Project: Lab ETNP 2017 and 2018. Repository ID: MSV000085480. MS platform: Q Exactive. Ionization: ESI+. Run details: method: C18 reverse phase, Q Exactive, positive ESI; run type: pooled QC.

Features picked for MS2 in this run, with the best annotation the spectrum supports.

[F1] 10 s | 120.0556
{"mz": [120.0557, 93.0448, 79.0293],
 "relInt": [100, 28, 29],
 "ion": ["C6H6N3+ (precursor)", "C5H5N2+ (loss of HCN)", "C4H3N2+ (loss of C2H3N)"]}
Result: Ion formula C6H6N3+; adduct and structure open. Confidence 1.00.

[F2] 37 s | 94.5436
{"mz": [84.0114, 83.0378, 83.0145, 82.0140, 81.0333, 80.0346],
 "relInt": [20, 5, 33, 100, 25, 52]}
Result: Not annotated.

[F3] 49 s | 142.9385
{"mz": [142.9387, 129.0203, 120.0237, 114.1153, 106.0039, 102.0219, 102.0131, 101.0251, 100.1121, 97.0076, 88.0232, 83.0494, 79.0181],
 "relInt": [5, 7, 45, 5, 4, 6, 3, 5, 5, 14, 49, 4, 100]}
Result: No annotation.

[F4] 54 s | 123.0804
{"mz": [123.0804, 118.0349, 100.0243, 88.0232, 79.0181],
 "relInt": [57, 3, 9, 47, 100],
 "ion": ["C8H11O+ (precursor)", "", "", "", "C5H3O+ (loss of C3H8)"]}
Result: C8H11O+; most likely C8H10O as [M+H]+. No structure assigned. Confidence 0.92.

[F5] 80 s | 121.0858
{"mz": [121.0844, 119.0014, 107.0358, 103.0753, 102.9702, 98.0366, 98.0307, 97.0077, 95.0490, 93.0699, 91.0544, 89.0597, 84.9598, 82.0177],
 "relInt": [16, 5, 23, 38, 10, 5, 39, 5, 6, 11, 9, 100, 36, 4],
 "ion": ["", "", "", "C5H11O2+ (loss of H2O)", "", "", "", "", "", "", "", "C4H9O2+ (loss of CH4O)", "", ""]}
Result: Ion formula C5H13O3+; adduct and structure open. This ion alone may not settle the call. Confidence 0.98.
